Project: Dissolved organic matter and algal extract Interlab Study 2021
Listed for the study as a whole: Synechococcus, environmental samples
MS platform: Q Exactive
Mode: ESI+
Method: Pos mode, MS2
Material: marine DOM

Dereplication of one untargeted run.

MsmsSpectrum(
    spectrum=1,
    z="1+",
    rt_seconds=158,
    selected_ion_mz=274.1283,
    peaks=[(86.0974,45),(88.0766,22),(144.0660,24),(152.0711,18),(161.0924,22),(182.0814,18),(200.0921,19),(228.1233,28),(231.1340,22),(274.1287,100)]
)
Ion C12H20NO6+, likely [M+H]+ of C12H19NO6; structure open.
Peaks:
86.0974 C5H12N+
88.0766 C4H10NO+
144.0660 C6H10NO3+
152.0711 C8H10NO2+
182.0814 C9H12NO3+ (C3H8O3 lost)
200.0921 C9H14NO4+ (C3H6O2 lost)
228.1233 C11H18NO4+ (CH2O2 lost)
274.1287 precursor

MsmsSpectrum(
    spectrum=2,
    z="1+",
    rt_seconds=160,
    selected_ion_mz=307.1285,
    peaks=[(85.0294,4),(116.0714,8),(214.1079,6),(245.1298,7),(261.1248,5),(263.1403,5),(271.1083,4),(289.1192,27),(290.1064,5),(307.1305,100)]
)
Ion formula C15H19N2O5+; adduct and structure open.
Peaks:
85.0294 C4H5O2+
116.0714 C5H10NO2+
214.1079 C10H16NO4+ (C5H3NO lost)
245.1298 C14H17N2O2+ (CH2O3 lost)
261.1248 C14H17N2O3+ (CH2O2 lost)
263.1403 C14H19N2O3+ (CO2 lost)
271.1083 C15H15N2O3+ (2 H2O lost)
289.1192 C15H17N2O4+ (H2O lost)
307.1305 precursor

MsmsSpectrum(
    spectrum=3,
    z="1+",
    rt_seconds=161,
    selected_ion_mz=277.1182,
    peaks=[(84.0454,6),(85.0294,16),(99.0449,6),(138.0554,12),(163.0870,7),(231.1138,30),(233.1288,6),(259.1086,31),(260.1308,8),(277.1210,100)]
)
Ion formula C14H17N2O4+; adduct and structure open.
Peaks:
84.0454 C4H6NO+
85.0294 C4H5O2+
99.0449 C5H7O2+
138.0554 C7H8NO2+
163.0870 C9H11N2O+
231.1138 C13H15N2O2+ (CH2O2 lost)
233.1288 C13H17N2O2+ (CO2 lost)
259.1086 C14H15N2O3+ (H2O lost)
277.1210 precursor

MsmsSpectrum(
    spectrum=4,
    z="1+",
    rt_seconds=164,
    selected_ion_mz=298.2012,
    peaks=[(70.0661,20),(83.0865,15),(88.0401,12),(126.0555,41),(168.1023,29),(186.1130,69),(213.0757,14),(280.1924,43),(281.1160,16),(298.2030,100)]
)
Ion C16H28NO4+, likely [M+H]+ of C16H27NO4; structure open.
Peaks:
70.0661 C4H8N+
83.0865 C6H11+
88.0401 C3H6NO2+
126.0555 C6H8NO2+
168.1023 C9H14NO2+
186.1130 C9H16NO3+
280.1924 C16H26NO3+ (H2O lost)
298.2030 precursor

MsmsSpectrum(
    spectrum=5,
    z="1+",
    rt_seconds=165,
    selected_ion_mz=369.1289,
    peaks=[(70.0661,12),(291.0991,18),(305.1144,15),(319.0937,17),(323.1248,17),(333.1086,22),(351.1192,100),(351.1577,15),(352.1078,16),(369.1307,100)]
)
Ion C16H21N2O8+, likely [M+H]+ of C16H20N2O8; structure open.
Peaks:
70.0661 C4H8N+
291.0991 C14H15N2O5+ (C2H6O3 lost)
305.1144 C15H17N2O5+ (CH2O2 + H2O lost)
319.0937 C15H15N2O6+ (CH6O2 lost)
323.1248 C15H19N2O6+ (CH2O2 lost)
333.1086 C16H17N2O6+ (2 H2O lost)
351.1192 C16H19N2O7+ (H2O lost)
369.1307 precursor

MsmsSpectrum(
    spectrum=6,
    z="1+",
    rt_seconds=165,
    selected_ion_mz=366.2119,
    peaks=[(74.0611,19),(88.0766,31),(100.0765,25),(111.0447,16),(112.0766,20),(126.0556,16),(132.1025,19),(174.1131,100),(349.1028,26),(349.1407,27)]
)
Ion C16H32NO8+, likely [M+H]+ of C16H31NO8; structure open. Likely class: Organooxygen compounds.
Peaks:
74.0611 C3H8NO+
88.0766 C4H10NO+
100.0765 C5H10NO+
111.0447 C6H7O2+
112.0766 C6H10NO+
126.0556 C6H8NO2+
132.1025 C6H14NO2+
174.1131 C8H16NO3+

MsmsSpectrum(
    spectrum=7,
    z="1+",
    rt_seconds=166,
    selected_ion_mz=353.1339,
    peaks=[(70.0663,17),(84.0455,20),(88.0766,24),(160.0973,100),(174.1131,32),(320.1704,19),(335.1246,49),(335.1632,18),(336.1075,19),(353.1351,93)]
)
Ion formula C16H21N2O7+; adduct and structure open.
Peaks:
70.0663 C4H8N+
84.0455 C4H6NO+
88.0766 C4H10NO+
160.0973 C7H14NO3+
174.1131 C8H16NO3+
335.1246 C16H19N2O6+ (H2O lost)
353.1351 precursor

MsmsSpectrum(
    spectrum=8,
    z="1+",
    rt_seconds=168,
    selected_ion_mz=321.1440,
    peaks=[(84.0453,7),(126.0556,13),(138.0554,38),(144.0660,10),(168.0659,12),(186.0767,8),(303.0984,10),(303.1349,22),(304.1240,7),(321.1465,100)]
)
Ion formula C16H21N2O5+; adduct and structure open.
Peaks:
84.0453 C4H6NO+
126.0556 C6H8NO2+
138.0554 C7H8NO2+
144.0660 C6H10NO3+
168.0659 C8H10NO3+
186.0767 C8H12NO4+
303.1349 C16H19N2O4+ (H2O lost)
321.1465 precursor

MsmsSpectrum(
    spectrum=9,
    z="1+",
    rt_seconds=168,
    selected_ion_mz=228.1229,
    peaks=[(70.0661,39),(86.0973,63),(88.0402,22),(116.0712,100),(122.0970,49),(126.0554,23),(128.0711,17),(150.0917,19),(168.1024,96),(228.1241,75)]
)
Ion formula C11H18NO4+; adduct and structure open. Likely class: Carboxylic acids and derivatives.
Peaks:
70.0661 C4H8N+
86.0973 C5H12N+
88.0402 C3H6NO2+
116.0712 C5H10NO2+
122.0970 C8H12N+
126.0554 C6H8NO2+
128.0711 C6H10NO2+
150.0917 C9H12NO+ (C2H6O3 lost)
168.1024 C9H14NO2+ (C2H4O2 lost)
228.1241 precursor

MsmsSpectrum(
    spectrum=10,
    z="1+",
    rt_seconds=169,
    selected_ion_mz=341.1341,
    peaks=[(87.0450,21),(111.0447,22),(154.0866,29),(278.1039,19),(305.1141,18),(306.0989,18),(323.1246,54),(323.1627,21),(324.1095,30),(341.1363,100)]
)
Ion formula C15H21N2O7+; adduct and structure open.
Peaks:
87.0450 C4H7O2+
111.0447 C6H7O2+
154.0866 C8H12NO2+
278.1039 C14H16NO5+ (CH5NO2 lost)
305.1141 C15H17N2O5+ (2 H2O lost)
306.0989 C15H16NO6+ (H2O + NH3 lost)
323.1246 C15H19N2O6+ (H2O lost)
324.1095 C15H18NO7+ (NH3 lost)
341.1363 precursor

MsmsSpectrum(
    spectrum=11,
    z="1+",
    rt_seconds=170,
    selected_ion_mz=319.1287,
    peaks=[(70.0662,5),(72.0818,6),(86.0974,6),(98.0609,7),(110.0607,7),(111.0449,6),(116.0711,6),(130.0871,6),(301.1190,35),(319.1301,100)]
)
Best ion formula, uncertain: C16H19N2O5+.
Peaks:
70.0662 C4H8N+
72.0818 C4H10N+
86.0974 C5H12N+
98.0609 C5H8NO+
110.0607 C6H8NO+
111.0449 C6H7O2+
116.0711 C5H10NO2+
130.0871 C6H12NO2+
301.1190 C16H17N2O4+ (H2O lost)
319.1301 precursor

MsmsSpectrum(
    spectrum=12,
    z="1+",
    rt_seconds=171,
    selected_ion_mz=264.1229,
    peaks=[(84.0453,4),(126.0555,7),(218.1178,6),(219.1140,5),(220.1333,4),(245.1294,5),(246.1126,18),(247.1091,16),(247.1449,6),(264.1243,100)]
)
Ion formula C14H18NO4+; adduct and structure open.
Peaks:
84.0453 C4H6NO+
126.0555 C6H8NO2+
218.1178 C13H16NO2+ (CH2O2 lost)
220.1333 C13H18NO2+ (CO2 lost)
246.1126 C14H16NO3+ (H2O lost)
264.1243 precursor

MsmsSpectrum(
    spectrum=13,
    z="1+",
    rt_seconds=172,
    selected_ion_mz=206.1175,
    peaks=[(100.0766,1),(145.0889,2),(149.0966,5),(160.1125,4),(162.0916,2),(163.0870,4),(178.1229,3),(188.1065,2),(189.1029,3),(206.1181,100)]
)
Ion formula C12H16NO2+; adduct and structure open.
Peaks:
100.0766 C5H10NO+
149.0966 C10H13O+ (C2H3NO lost)
160.1125 C11H14N+ (CH2O2 lost)
162.0916 C10H12NO+ (C2H4O lost)
178.1229 C11H16NO+ (CO lost)
206.1181 precursor

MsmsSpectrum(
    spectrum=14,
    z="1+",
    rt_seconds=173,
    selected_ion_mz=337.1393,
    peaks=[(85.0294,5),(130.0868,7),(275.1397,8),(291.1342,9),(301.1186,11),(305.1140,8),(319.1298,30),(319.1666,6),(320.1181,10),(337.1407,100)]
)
Ion formula C16H21N2O6+; adduct and structure open.
Peaks:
85.0294 C4H5O2+
130.0868 C6H12NO2+
275.1397 C15H19N2O3+ (CH2O3 lost)
291.1342 C15H19N2O4+ (CH2O2 lost)
301.1186 C16H17N2O4+ (2 H2O lost)
305.1140 C15H17N2O5+ (CH4O lost)
319.1298 C16H19N2O5+ (H2O lost)
337.1407 precursor

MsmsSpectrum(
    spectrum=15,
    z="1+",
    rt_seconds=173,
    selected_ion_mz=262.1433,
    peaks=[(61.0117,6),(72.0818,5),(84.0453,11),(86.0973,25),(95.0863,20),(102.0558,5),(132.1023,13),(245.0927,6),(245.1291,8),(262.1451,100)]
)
Ion formula C15H20NO3+; adduct and structure open.
Peaks:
72.0818 C4H10N+
84.0453 C4H6NO+
86.0973 C5H12N+
95.0863 C7H11+
102.0558 C4H8NO2+
132.1023 C6H14NO2+
262.1451 precursor

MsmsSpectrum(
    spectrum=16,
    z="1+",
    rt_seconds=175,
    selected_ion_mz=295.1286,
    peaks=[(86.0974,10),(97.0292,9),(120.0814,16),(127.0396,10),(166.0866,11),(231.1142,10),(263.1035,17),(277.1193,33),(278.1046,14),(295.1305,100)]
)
Ion formula C14H19N2O5+; adduct and structure open.
Peaks:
86.0974 C5H12N+
97.0292 C5H5O2+
120.0814 C8H10N+
127.0396 C6H7O3+
166.0866 C9H12NO2+
231.1142 C13H15N2O2+ (CH2O2 + H2O lost)
263.1035 C13H15N2O4+ (CH4O lost)
277.1193 C14H17N2O4+ (H2O lost)
278.1046 C14H16NO5+ (NH3 lost)
295.1305 precursor

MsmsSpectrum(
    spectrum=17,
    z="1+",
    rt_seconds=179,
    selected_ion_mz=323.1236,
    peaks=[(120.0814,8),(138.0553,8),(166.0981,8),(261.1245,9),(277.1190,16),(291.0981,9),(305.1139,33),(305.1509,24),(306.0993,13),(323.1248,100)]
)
Ion formula C15H19N2O6+; adduct and structure open.
Peaks:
120.0814 C8H10N+
138.0553 C7H8NO2+
261.1245 C14H17N2O3+ (CH2O3 lost)
277.1190 C14H17N2O4+ (CH2O2 lost)
291.0981 C14H15N2O5+ (CH4O lost)
305.1139 C15H17N2O5+ (H2O lost)
306.0993 C15H16NO6+ (NH3 lost)
323.1248 precursor

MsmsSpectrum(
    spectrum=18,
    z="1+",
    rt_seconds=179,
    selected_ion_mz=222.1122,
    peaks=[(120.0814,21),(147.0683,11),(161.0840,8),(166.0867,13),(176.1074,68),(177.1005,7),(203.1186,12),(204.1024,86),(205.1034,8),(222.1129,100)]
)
Ion formula C12H16NO3+; adduct and structure open.
Peaks:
120.0814 C8H10N+
147.0683 C9H9NO+•
166.0867 C9H12NO2+ (C3H4O lost)
176.1074 C11H14NO+ (CH2O2 lost)
204.1024 C12H14NO2+ (H2O lost)
222.1129 precursor

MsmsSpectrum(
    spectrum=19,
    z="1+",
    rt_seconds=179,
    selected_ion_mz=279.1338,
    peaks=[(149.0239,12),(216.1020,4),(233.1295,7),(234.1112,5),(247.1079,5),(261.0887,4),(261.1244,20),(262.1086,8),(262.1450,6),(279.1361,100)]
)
Ion formula C14H19N2O4+; adduct and structure open.
Peaks:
149.0239 C8H5O3+
216.1020 C13H14NO2+ (CH5NO2 lost)
233.1295 C13H17N2O2+ (CH2O2 lost)
247.1079 C13H15N2O3+ (CH4O lost)
261.1244 C14H17N2O3+ (H2O lost)
262.1086 C14H16NO4+ (NH3 lost)
279.1361 precursor

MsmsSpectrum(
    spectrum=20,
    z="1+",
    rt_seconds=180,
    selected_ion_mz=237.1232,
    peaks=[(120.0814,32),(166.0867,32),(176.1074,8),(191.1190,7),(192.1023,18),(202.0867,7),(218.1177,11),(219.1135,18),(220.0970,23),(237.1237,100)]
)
Ion formula C12H17N2O3+; adduct and structure open.
Peaks:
120.0814 C8H10N+
166.0867 C9H12NO2+ (C3H5NO lost)
176.1074 C11H14NO+ (CH3NO2 lost)
191.1190 C11H15N2O+ (CH2O2 lost)
192.1023 C11H14NO2+ (CH3NO lost)
202.0867 C12H12NO2+ (H2O + NH3 lost)
219.1135 C12H15N2O2+ (H2O lost)
220.0970 C12H14NO3+ (NH3 lost)
237.1237 precursor

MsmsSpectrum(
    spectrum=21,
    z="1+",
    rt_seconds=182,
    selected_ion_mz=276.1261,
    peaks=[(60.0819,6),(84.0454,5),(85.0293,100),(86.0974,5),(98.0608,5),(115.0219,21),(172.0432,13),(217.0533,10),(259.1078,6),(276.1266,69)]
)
Ion formula C12H22NO4S+; adduct and structure open.
Peaks:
60.0819 C3H10N+
84.0454 C4H6NO+
85.0293 C4H5O2+
86.0974 C5H12N+
98.0608 C5H8NO+
115.0219 C5H7OS+
172.0432 C7H10NO2S+
217.0533 C9H13O4S+ (C3H9N lost)
276.1266 precursor

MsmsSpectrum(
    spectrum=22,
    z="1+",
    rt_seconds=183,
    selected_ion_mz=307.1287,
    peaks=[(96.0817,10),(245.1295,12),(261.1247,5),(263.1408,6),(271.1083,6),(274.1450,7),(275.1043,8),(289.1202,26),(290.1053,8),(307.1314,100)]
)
Ion formula C15H19N2O5+; adduct and structure open.
Peaks:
96.0817 C6H10N+
245.1295 C14H17N2O2+ (CH2O3 lost)
261.1247 C14H17N2O3+ (CH2O2 lost)
263.1408 C14H19N2O3+ (CO2 lost)
271.1083 C15H15N2O3+ (2 H2O lost)
275.1043 C14H15N2O4+ (CH4O lost)
289.1202 C15H17N2O4+ (H2O lost)
307.1314 precursor

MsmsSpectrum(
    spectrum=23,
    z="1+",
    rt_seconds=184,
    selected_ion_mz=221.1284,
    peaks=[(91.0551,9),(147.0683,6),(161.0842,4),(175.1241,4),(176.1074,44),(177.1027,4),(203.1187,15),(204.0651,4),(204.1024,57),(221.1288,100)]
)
Ion formula C12H17N2O2+; adduct and structure open.
Peaks:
91.0551 C7H7+
147.0683 C9H9NO+•
175.1241 C11H15N2+ (CH2O2 lost)
176.1074 C11H14NO+ (CH3NO lost)
177.1027 C10H13N2O+ (C2H4O lost)
203.1187 C12H15N2O+ (H2O lost)
204.1024 C12H14NO2+ (NH3 lost)
221.1288 precursor

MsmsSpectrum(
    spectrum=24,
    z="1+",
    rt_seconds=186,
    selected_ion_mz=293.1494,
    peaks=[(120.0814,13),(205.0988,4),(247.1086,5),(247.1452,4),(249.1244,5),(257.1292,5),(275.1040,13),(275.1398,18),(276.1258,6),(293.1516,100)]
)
Ion formula C15H21N2O4+; adduct and structure open.
Peaks:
120.0814 C8H10N+
205.0988 C11H13N2O2+ (C4H8O2 lost)
247.1086 C13H15N2O3+ (C2H6O lost)
247.1452 C14H19N2O2+ (CH2O2 lost)
249.1244 C13H17N2O3+ (C2H4O lost)
257.1292 C15H17N2O2+ (2 H2O lost)
275.1398 C15H19N2O3+ (H2O lost)
293.1516 precursor

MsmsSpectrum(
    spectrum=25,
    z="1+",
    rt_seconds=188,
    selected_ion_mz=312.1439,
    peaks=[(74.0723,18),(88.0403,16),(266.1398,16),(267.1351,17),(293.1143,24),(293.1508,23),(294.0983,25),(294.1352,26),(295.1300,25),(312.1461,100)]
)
Ion C15H22NO6+, likely [M+H]+ of C15H21NO6; structure open.
Peaks:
88.0403 C3H6NO2+
266.1398 C14H20NO4+ (CH2O2 lost)
294.1352 C15H20NO5+ (H2O lost)
312.1461 precursor

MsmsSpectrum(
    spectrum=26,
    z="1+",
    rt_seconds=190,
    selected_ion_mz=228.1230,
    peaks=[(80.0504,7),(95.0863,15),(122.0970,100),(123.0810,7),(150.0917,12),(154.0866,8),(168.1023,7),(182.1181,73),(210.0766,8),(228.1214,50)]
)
Ion C11H18NO4+, likely [M+H]+ of C11H17NO4; structure open. Likely class: Carboxylic acids and derivatives.
Peaks:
80.0504 C5H6N+
95.0863 C7H11+
122.0970 C8H12N+
150.0917 C9H12NO+ (C2H6O3 lost)
154.0866 C8H12NO2+ (C3H6O2 lost)
168.1023 C9H14NO2+ (C2H4O2 lost)
182.1181 C10H16NO2+ (CH2O2 lost)
228.1214 precursor
Chance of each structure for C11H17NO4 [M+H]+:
C=C(C)C1CNC(C(=O)O)C1CC(=O)OC (in silico): 15%
none of these: 85%

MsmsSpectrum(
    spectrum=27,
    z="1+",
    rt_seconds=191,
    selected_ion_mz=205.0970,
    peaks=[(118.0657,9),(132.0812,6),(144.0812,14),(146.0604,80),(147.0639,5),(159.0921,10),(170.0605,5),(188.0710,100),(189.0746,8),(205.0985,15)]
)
Tryptophan, C11H12N2O2, [M+H]+, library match (level 2). SMILES NC(Cc1c[nH]c2ccccc12)C(=O)O Alternative with the same formula: O=C(O)CNCc1c[nH]c2ccccc12. Compound class: Indoles and derivatives.
Peaks:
118.0657 C8H8N+ (C3H5NO2 lost)
132.0812 C9H10N+ (C2H3NO2 lost)
144.0812 C10H10N+ (CH3NO2 lost)
146.0604 C9H8NO+ (C2H5NO lost)
159.0921 C10H11N2+ (CH2O2 lost)
170.0605 C11H8NO+ (H2O + NH3 lost)
188.0710 C11H10NO2+ (NH3 lost)
205.0985 precursor

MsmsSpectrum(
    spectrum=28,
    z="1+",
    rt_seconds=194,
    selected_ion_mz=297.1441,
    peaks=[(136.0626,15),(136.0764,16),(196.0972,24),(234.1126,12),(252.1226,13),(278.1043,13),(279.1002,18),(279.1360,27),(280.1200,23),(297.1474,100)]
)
Ion formula C14H21N2O5+; adduct and structure open.
Peaks:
136.0764 C8H10NO+
196.0972 C10H14NO3+
234.1126 C13H16NO3+ (CH5NO2 lost)
279.1360 C14H19N2O4+ (H2O lost)
280.1200 C14H18NO5+ (NH3 lost)
297.1474 precursor

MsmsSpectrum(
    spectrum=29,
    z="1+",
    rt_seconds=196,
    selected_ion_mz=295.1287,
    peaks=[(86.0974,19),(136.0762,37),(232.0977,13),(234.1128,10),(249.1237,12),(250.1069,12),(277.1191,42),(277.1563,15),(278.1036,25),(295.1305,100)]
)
Ion C14H19N2O5+, likely [M+H]+ of C14H18N2O5; structure open.
Peaks:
86.0974 C5H12N+
136.0762 C8H10NO+
232.0977 C13H14NO3+ (CH5NO2 lost)
234.1128 C13H16NO3+ (CH3NO2 lost)
249.1237 C13H17N2O3+ (CH2O2 lost)
277.1191 C14H17N2O4+ (H2O lost)
278.1036 C14H16NO5+ (NH3 lost)
295.1305 precursor

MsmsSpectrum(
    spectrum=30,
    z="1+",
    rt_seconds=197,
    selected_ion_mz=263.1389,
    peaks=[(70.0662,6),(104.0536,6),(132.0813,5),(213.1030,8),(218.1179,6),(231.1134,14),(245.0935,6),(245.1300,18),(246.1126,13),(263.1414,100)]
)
Ion formula C14H19N2O3+; adduct and structure open.
Peaks:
70.0662 C4H8N+
132.0813 C9H10N+
213.1030 C13H13N2O+ (CH6O2 lost)
218.1179 C13H16NO2+ (CH3NO lost)
231.1134 C13H15N2O2+ (CH4O lost)
245.1300 C14H17N2O2+ (H2O lost)
246.1126 C14H16NO3+ (NH3 lost)
263.1414 precursor
